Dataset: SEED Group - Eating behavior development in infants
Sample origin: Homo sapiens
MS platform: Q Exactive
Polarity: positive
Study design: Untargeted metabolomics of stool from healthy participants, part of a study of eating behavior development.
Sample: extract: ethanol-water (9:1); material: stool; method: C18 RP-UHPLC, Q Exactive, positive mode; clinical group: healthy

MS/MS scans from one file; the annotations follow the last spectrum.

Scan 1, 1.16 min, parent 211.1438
dominant [>60%]: 211.1441 [precursor] | minor [5-25%]: 193.1335 [C11H17N2O+], 111.0917 [C6H11N2+], 96.0443 [C5H6NO+], 86.0965 [C5H12N+], 84.9598, 70.0654 [C4H8N+], 56.9652 | trace [<5%]: 201.0063, 194.1176 [C11H16NO2+], 193.0962, 182.9965, 175.9554, 167.1540 [C10H19N2+], 165.1020 [C9H13N2O+], 165.0071, 151.1227 [C9H15N2+], 150.0914 [C9H12NO+], 139.1231 [C8H15N2+], 122.0963 [C8H12N+], 101.0598 [C5H9O2+], 98.0599 [C5H8NO+], 89.0599, 84.0809 [C5H10N+], 83.0492 [C5H7O+], 72.0810 [C4H10N+], 69.0702 [C5H9+], 55.0547 [C4H7+]
Scan 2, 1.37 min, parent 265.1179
dominant [>60%]: 130.0499 [C5H8NO3+ (piece *C(CCC(N)=O)C(=O)O)] | major [25-60%]: 120.0808 | minor [5-25%]: 147.0764 [C5H11N2O3+ (piece *NC(CCC(N)=O)C(=O)O)], 136.0758 [C8H10NO+ (piece *NC(=O)Cc1ccccc1)], 129.0658 [C5H9N2O2+], 91.0542 [C7H7+ benzyl/tropylium], 84.0445 [C4H6NO+] | trace [<5%]: 265.1175 [precursor], 248.0914 [C13H14NO4+], 247.1077 [C13H15N2O3+], 219.1491, 210.0434, 135.0032, 131.0535, 130.0857, 121.0842, 118.0859, 105.0336, 102.0549 [C4H8NO2+], 101.0710 [C4H9N2O+], 89.0599, 86.0966, 84.0809, 83.0605 [C4H7N2+], 72.0811, 70.0655, 56.9653
Scan 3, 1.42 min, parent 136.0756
dominant [>60%]: 91.0542 [C7H7+] | major [25-60%]: 136.0757 [precursor], 84.9598 | minor [5-25%]: 133.9791, 102.9703, 56.9652 | trace [<5%]: 130.0099, 128.0191, 125.0360, 124.9738, 124.0458, 120.9805, 119.0014, 118.0651, 116.0489, 113.0359, 104.0307, 103.0411, 100.9910, 97.9914, 95.0857, 94.0412, 92.0575, 88.0232, 79.0180, 77.0128, 69.0701, 67.0546
Scan 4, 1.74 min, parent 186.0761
dominant [>60%]: 126.0550 [C6H8NO2+], 84.9598 | major [25-60%]: 140.1434, 84.0445 [C4H6NO+] | minor [5-25%]: 186.0755 [precursor], 168.1019, 168.0654 [C8H10NO3+], 164.0173, 163.9403, 155.0123, 145.1337, 144.0655 [C6H10NO3+], 143.9967, 140.1069, 128.1070, 126.0913, 124.0396 [C6H6NO2+], 120.9810, 114.0549 [C5H8NO2+], 113.9637, 102.9702, 98.0601 [C5H8NO+], 86.0965 [C5H12N+], 85.0285 [C4H5O2+], 84.0808 [C5H10N+], 70.0654 [C4H8N+], 69.0702 [C5H9+], 56.9653
Scan 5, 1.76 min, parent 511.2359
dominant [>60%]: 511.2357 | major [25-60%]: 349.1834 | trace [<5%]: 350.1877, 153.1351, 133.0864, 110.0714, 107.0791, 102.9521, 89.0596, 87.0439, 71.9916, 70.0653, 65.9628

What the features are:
1 (211.1438): Likely formula C11H15NO2 ([M+NH4]+, ion C11H19N2O2+).
2 (265.1179): Level 2: Phenylacetylglutamine | C13H16N2O4 | [M+H]+ | NC(=O)CCC(NC(=O)Cc1ccccc1)C(=O)O
3 (136.0756): Composition C8H10NO+; not identified further.
4 (186.0761): Composition C8H12NO4+; not identified further.
Ranked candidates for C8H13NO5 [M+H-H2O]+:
  CC(=O)NC1C2OCC(O2)C(O)C1O: 16%
  other: 84%
5 (511.2359): Unassigned.
